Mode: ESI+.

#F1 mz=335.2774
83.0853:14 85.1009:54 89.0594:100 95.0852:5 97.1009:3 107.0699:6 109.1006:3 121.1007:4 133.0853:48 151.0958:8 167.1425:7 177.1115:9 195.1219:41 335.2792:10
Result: Ion C18H39O5+, likely [M+H]+ of C18H38O5; structure open. Likely class: Organooxygen compounds. RT = 607 s.
Peaks:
  83.0853 C6H11+
  85.1009 C6H13+
  95.0852 C7H11+
  107.0699 C4H11O3+
  151.0958 C6H15O4+
  167.1425 C11H19O+
  195.1219 C8H19O5+
  335.2792 precursor
Chance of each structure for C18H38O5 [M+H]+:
  30% 2-[2-[2-(2-decoxyethoxy)ethoxy]ethoxy]ethanol, CCCCCCCCCCOCCOCCOCCOCCO
  7% 2-[2-[2-[2-(3-methylnonoxy)ethoxy]ethoxy]ethoxy]ethanol, CCCCCCC(C)CCOCCOCCOCCOCCO
  6% 2-[2-[2-[2-(8-methylnonoxy)ethoxy]ethoxy]ethoxy]ethanol, CC(C)CCCCCCCOCCOCCOCCOCCO
  3% 2-[2-[2-[2-(7-methylnonoxy)ethoxy]ethoxy]ethoxy]ethanol, CCC(C)CCCCCCOCCOCCOCCOCCO
  54% other

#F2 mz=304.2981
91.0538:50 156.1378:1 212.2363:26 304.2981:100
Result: Ion formula C21H38N+; adduct and structure open. RT = 610 s.
Peaks:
  91.0538 C7H7+
  212.2363 C14H30N+
  304.2981 precursor

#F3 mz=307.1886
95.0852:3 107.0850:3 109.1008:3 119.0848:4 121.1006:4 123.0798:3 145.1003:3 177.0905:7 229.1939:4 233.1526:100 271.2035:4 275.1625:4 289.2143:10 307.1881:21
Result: Ion formula C18H27O4+; adduct and structure open. RT = 612 s.
Peaks:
  121.1006 C9H13+
  177.0905 C11H13O2+
  233.1526 C15H21O2+
  275.1625 C17H23O3+
  307.1881 precursor

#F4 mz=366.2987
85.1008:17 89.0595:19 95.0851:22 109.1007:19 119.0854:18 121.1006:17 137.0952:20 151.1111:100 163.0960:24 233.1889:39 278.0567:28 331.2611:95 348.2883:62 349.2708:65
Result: Ion formula C22H40NO3+; adduct and structure open. RT = 616 s.
Peaks:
  85.1008 C6H13+
  95.0851 C7H11+
  109.1007 C8H13+
  119.0854 C9H11+
  121.1006 C9H13+
  137.0952 C9H13O+
  151.1111 C10H15O+
  233.1889 C16H25O+
  331.2611 C22H35O2+
  348.2883 C22H38NO2+

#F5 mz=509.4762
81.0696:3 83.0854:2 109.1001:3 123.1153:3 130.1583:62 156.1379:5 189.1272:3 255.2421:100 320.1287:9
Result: Ion formula C30H61N4O2+; adduct and structure open. RT = 617 s.
Peaks:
  130.1583 C8H20N+
  156.1379 C9H18NO+
  255.2421 C15H31N2O+

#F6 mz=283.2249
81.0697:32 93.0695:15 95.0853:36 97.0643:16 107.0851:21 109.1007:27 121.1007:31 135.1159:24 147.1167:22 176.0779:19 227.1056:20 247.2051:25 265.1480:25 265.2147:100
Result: Ion formula C17H31O3+; adduct and structure open. RT = 618 s.
Peaks:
  81.0697 C6H9+
  93.0695 C7H9+
  95.0853 C7H11+
  97.0643 C6H9O+
  107.0851 C8H11+
  109.1007 C8H13+
  121.1007 C9H13+
  135.1159 C10H15+
  147.1167 C11H15+
  247.2051 C17H27O+
  265.2147 C17H29O2+

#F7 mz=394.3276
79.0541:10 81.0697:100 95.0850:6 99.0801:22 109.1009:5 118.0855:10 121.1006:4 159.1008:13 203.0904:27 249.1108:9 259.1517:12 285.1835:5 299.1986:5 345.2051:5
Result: Ion formula C22H45NNaO3+; adduct and structure open. This ion alone may not settle the call. RT = 623 s.
Peaks:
  79.0541 C6H7+
  81.0697 C6H9+
  95.0850 C7H11+
  99.0801 C6H11O+
  109.1009 C8H13+
  118.0855 C5H12NO2+
  121.1006 C9H13+
  159.1008 C8H15O3+

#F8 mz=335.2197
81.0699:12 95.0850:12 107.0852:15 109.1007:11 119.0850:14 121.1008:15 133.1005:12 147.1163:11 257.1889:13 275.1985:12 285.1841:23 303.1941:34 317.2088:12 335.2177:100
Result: No confident match or formula. RT = 624 s

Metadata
Source given for the study: environmental samples
Mass spectrometer: Q Exactive
Study design: Non-targeted LC-MS/MS of dissolved organic matter extracted from Amazon rain-forest soil water. Samples appear to be taken at several sites, replicate plots and depths or times, alongside blanks and QC runs.
Extract: solid phase extraction (PPL), methanol
Material: soil dissolved organic matter
Method: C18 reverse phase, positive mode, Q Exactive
Project: Soil DOM
Repository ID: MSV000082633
